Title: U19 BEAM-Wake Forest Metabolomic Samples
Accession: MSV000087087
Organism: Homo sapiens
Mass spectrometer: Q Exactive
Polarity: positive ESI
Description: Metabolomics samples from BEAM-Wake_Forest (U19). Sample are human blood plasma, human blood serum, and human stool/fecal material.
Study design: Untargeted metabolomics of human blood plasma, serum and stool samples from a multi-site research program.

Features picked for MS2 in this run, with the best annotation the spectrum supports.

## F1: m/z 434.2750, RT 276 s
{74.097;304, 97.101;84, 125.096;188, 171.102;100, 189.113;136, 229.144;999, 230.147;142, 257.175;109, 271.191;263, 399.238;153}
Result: Composition C21H40NO8+; not identified further. (p = 0.99).
Assigned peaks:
  97.101 C7H13+
  125.096 C8H13O+
  171.102 C9H15O3+
  189.113 C9H17O4+
  229.144 C12H21O4+
  257.175 C14H25O4+
  271.191 C15H27O4+
  399.238 C21H35O7+ (H2O + NH3 lost)

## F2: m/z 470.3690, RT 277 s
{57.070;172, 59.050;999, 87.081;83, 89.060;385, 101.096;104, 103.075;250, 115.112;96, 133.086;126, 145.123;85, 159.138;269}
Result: C23H52NO8+; most likely C23H48O8 as [M+NH4]+. No structure assigned. Likely class: Organooxygen compounds. (p = 0.98).
Assigned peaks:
  57.070 C4H9+
  59.050 C3H7O+
  87.081 C5H11O+
  89.060 C4H9O2+
  101.096 C6H13O+
  103.075 C5H11O2+
  115.112 C7H15O+
  133.086 C6H13O3+
  145.123 C8H17O2+
  159.138 C9H19O2+
Possible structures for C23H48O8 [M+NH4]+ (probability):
  0.08 CCCCOCCCOCCOCCOCCOCCOCCOCCOCCCC (in silico)
  0.04 CCCCCOCCOCCOCCOCCOCCOCCOCCOCCCC
  0.88 not listed

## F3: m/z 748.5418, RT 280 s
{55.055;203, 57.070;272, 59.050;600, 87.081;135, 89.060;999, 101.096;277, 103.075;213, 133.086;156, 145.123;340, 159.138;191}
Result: C36H78NO14+; most likely C36H74O14 as [M+NH4]+. No structure assigned. Likely class: Organooxygen compounds. (p = 0.94).
Assigned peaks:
  55.055 C4H7+
  57.070 C4H9+
  59.050 C3H7O+
  87.081 C5H11O+
  89.060 C4H9O2+
  101.096 C6H13O+
  103.075 C5H11O2+
  133.086 C6H13O3+
  145.123 C8H17O2+
  159.138 C9H19O2+

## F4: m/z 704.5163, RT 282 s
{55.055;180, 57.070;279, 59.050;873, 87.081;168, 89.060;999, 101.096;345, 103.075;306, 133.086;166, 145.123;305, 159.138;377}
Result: C34H74NO13+; most likely C34H70O13 as [M+NH4]+. No structure assigned. Likely class: Organooxygen compounds. (p = 0.95).
Assigned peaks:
  55.055 C4H7+
  57.070 C4H9+
  59.050 C3H7O+
  87.081 C5H11O+
  89.060 C4H9O2+
  101.096 C6H13O+
  103.075 C5H11O2+
  133.086 C6H13O3+
  145.123 C8H17O2+
  159.138 C9H19O2+

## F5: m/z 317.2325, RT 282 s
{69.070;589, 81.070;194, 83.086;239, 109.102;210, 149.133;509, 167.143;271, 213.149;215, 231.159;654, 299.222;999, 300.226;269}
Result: C17H33O5+; most likely C17H32O5 as [M+H]+. No structure assigned. (p = 0.98).
Assigned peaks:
  69.070 C5H9+
  81.070 C6H9+
  83.086 C6H11+
  109.102 C8H13+
  149.133 C11H17+
  167.143 C11H19O+
  213.149 C12H21O3+
  231.159 C12H23O4+ (C5H10O lost)
  299.222 C17H31O4+ (H2O lost)
Possible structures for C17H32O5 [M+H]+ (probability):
  0.21 CC(C)(CO)COC(=O)CCCCCCCCCCC(=O)O (in silico)
  0.05 12-(5-hydroxypentoxy)-12-oxododecanoic acid, O=C(O)CCCCCCCCCCC(=O)OCCCCCO
  0.74 not listed

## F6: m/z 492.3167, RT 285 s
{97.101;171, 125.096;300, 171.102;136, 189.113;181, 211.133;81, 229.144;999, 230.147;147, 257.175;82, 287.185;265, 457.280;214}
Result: C24H46NO9+; most likely C24H42O9 as [M+NH4]+. No structure assigned. (p = 0.95).
Assigned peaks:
  97.101 C7H13+
  125.096 C8H13O+
  171.102 C9H15O3+
  189.113 C9H17O4+
  211.133 C12H19O3+
  229.144 C12H21O4+
  257.175 C14H25O4+
  287.185 C15H27O5+
  457.280 C24H41O8+ (H2O + NH3 lost)

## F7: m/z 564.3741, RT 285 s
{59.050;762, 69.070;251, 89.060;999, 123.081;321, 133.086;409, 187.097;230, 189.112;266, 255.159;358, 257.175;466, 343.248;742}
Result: C28H54NO10+; most likely C28H50O10 as [M+NH4]+. No structure assigned. (p = 0.90).
Assigned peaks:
  59.050 C3H7O+
  69.070 C5H9+
  89.060 C4H9O2+
  123.081 C8H11O+
  133.086 C6H13O3+
  187.097 C9H15O4+
  189.112 C9H17O4+
  255.159 C14H23O4+
  257.175 C14H25O4+
  343.248 C19H35O5+

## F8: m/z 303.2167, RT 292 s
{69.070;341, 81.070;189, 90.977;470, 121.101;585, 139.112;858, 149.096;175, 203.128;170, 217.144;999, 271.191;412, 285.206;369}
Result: C16H31O5+; most likely C16H30O5 as [M+H]+. No structure assigned. (p = 0.98).
Assigned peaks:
  69.070 C5H9+
  81.070 C6H9+
  121.101 C9H13+
  139.112 C9H15O+
  149.096 C10H13O+
  203.128 C10H19O4+
  217.144 C11H21O4+ (C5H10O lost)
  271.191 C15H27O4+ (CH4O lost)
  285.206 C16H29O4+ (H2O lost)
Possible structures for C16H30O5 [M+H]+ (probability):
  0.11 COC(=O)CCCCCCCCC(=O)OCC(C)(C)CO (in silico)
  0.89 not listed

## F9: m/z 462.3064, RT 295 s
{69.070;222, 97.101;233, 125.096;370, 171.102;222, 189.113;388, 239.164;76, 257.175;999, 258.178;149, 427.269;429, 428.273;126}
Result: C23H44NO8+; most likely C23H40O8 as [M+NH4]+. No structure assigned. (p = 0.98).
Assigned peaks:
  69.070 C5H9+
  97.101 C7H13+
  125.096 C8H13O+
  171.102 C9H15O3+
  189.113 C9H17O4+
  239.164 C14H23O3+
  257.175 C14H25O4+
  427.269 C23H39O7+ (H2O + NH3 lost)
Possible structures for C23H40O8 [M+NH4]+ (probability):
  0.13 CC(C)(COC(=O)CCCCCCCC(=O)O)COC(=O)CCCCCCCC(=O)O (in silico)
  0.03 O=C(O)CCCCCCCC(=O)OCCCCCOC(=O)CCCCCCCC(=O)O (in silico)
  0.84 not listed

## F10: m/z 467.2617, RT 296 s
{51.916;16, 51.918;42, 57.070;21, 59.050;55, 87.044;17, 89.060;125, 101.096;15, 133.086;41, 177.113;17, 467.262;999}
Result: C23H40NaO8+; most likely C23H40O8 as [M+Na]+. No structure assigned. (p = 0.91).
Assigned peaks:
  57.070 C4H9+
  59.050 C3H7O+
  87.044 C4H7O2+
  89.060 C4H9O2+
  101.096 C6H13O+
  133.086 C6H13O3+
  177.113 C8H17O4+
  467.262 C23H40NaO8+ (precursor)

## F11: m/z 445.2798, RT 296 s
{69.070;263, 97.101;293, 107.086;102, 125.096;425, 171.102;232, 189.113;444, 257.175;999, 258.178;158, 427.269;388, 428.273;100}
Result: C23H41O8+; most likely C23H40O8 as [M+H]+. No structure assigned. (p = 0.98).
Assigned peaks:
  69.070 C5H9+
  97.101 C7H13+
  107.086 C8H11+
  125.096 C8H13O+
  171.102 C9H15O3+
  189.113 C9H17O4+
  257.175 C14H25O4+
  427.269 C23H39O7+ (H2O lost)
Possible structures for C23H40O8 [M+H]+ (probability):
  0.14 CC(C)(COC(=O)CCCCCCCC(=O)O)COC(=O)CCCCCCCC(=O)O (in silico)
  0.86 not listed

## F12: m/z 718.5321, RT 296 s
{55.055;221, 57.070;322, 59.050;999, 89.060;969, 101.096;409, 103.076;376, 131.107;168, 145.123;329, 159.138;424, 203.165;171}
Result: C35H76NO13+; most likely C35H72O13 as [M+NH4]+. No structure assigned. Likely class: Organooxygen compounds. (p = 0.96).
Assigned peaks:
  55.055 C4H7+
  57.070 C4H9+
  59.050 C3H7O+
  89.060 C4H9O2+
  101.096 C6H13O+
  103.076 C5H11O2+
  131.107 C7H15O2+
  145.123 C8H17O2+
  159.138 C9H19O2+
  203.165 C11H23O3+
